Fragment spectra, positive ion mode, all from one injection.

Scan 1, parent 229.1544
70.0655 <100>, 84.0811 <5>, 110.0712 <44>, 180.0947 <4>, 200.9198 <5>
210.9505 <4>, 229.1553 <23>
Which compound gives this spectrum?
Ion formula C11H21N2O3+; adduct and structure open. Likely class: Carboxylic acids and derivatives. Possibly formed in the source. (p = 1.00). Observed at 1.6 min.
Assigned peaks: 70.0655 C4H8N+; 84.0811 C5H10N+; 229.1553 C11H21N2O3+ precursor

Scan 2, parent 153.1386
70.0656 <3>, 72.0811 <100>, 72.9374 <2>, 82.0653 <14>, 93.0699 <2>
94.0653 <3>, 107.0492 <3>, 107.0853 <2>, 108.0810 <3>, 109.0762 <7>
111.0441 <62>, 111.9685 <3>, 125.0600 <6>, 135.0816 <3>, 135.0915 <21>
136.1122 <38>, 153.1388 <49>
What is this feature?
Ion formula C9H17N2+; adduct and structure open. (p = 0.99). Observed at 1.2 min.
Assigned peaks: 72.0811 C4H10N+ loss of C5H7N; 82.0653 C5H8N+ loss of C4H9N; 109.0762 C6H9N2+ loss of C3H8; 136.1122 C9H14N+ loss of NH3; 153.1388 C9H17N2+ precursor

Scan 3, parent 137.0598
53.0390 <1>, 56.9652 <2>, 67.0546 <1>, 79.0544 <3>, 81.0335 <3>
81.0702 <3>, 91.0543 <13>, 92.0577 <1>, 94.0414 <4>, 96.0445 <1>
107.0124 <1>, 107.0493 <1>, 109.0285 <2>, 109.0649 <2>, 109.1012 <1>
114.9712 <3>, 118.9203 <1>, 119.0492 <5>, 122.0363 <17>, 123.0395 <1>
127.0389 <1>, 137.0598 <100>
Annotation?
Ion formula C8H9O2+; adduct and structure open. (p = 1.00). Observed at 0.9 min.
Assigned peaks: 53.0390 C4H5+ loss of C4H4O2; 79.0544 C6H7+ loss of C2H2O2; 81.0335 C5H5O+ loss of C3H4O; 81.0702 C6H9+ loss of C2O2; 91.0543 C7H7+ loss of CH2O2; 94.0414 C6H6O+•; 109.0285 C6H5O2+ loss of C2H4; 109.0649 C7H9O+ loss of CO; 119.0492 C8H7O+ loss of H2O; 122.0363 C7H6O2+•; 137.0598 C8H9O2+ precursor

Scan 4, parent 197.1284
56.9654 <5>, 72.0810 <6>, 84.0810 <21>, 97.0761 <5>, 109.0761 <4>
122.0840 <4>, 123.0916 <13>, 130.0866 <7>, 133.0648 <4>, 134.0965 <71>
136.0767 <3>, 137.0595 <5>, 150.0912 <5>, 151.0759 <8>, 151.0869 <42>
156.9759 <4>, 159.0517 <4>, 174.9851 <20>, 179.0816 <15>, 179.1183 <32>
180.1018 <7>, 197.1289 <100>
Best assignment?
Ion formula C10H17N2O2+; adduct and structure open. Likely class: Carboxylic acids and derivatives. (p = 1.00). Observed at 1.0 min.
Assigned peaks: 72.0810 C4H10N+; 84.0810 C5H10N+; 97.0761 C5H9N2+; 109.0761 C6H9N2+ loss of C4H8O2; 123.0916 C7H11N2+ loss of C3H6O2; 130.0866 C6H12NO2+ loss of C4H5N; 133.0648 C9H9O+ loss of CH8N2O; 134.0965 C9H12N+ loss of CH5NO2; 136.0767 C8H10NO+ loss of C2H7NO; 137.0595 C8H9O2+ loss of C2H8N2; 150.0912 C9H12NO+ loss of CH5NO; 151.0759 C9H11O2+ loss of CH6N2; 151.0869 C8H11N2O+ loss of C2H6O; 179.1183 C10H15N2O+ loss of H2O; 180.1018 C10H14NO2+ loss of NH3; 197.1289 C10H17N2O2+ precursor

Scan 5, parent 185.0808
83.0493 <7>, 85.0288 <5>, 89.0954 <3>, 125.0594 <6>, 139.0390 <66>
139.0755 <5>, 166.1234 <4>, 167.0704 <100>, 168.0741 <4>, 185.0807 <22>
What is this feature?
Likely formula C9H12O4 ([M+H]+, ion C9H13O4+). (p = 0.97). Observed at 1.5 min.
Assigned peaks: 83.0493 C5H7O+; 85.0288 C4H5O2+; 125.0594 C7H9O2+ loss of C2H4O2; 139.0390 C7H7O3+ loss of C2H6O; 139.0755 C8H11O2+ loss of CH2O2; 167.0704 C9H11O3+ loss of H2O; 185.0807 C9H13O4+ precursor
Ranked candidates for C9H12O4 [M+H]+: 0.11 3-hydroxy-2-(3-hydroxypropyl)-6-methylpyran-4-one, Cc1cc(=O)c(O)c(CCCO)o1; 0.11 3-hydroxy-2-(2-hydroxypropyl)-6-methylpyran-4-one, Cc1cc(=O)c(O)c(CC(C)O)o1; 0.06 Cc1cc(O)c(CC(C)O)c(=O)o1 (in silico); 0.72 not listed

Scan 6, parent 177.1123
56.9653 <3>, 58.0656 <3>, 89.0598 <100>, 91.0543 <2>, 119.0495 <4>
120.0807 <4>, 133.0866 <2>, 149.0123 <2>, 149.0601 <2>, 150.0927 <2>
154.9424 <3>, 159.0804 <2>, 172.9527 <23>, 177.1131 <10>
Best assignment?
Ion formula C8H17O4+; adduct and structure open. (p = 0.99). Observed at 0.9 min.
Assigned peaks: 89.0598 C4H9O2+ loss of C4H8O2; 177.1131 C8H17O4+ precursor

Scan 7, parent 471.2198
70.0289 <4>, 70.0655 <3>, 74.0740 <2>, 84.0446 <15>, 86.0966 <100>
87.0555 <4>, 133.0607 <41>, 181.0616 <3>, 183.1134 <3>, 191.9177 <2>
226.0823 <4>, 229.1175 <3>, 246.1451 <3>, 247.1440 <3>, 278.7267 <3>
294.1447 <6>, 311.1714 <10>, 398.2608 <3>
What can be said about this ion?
Likely formula C19H30N6O8 ([M+H]+, ion C19H31N6O8+). Likely class: Polypeptides. (p = 0.99). Observed at 0.9 min.
Assigned peaks: 70.0289 C3H4NO+; 84.0446 C4H6NO+; 86.0966 C5H12N+; 133.0607 C4H9N2O3+; 294.1447 C14H20N3O4+; 311.1714 C14H23N4O4+
Ranked candidates for C19H30N6O8 [M+H]+: 0.20 CC(C)CC(NC(=O)C(CC(N)=O)NC(=O)C1CCC(=O)N1)C(=O)NC(CC(N)=O)C(=O)O (in silico); 0.80 not listed

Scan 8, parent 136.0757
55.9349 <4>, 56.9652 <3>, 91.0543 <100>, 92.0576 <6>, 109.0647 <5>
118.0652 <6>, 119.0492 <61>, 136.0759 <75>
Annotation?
Ion formula C8H10NO+; adduct and structure open. (p = 1.00). Observed at 1.1 min.
Assigned peaks: 91.0543 C7H7+ loss of CH3NO; 109.0647 C7H9O+ loss of HCN; 118.0652 C8H8N+ loss of H2O; 119.0492 C8H7O+ loss of NH3; 136.0759 C8H10NO+ precursor

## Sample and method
Source: Homo sapiens
Mass spectrometer: Q Exactive
Sample metadata: time: 19:00 h; extract: 80% methanol; material: saliva
Project: SEED - Saliva Dataset
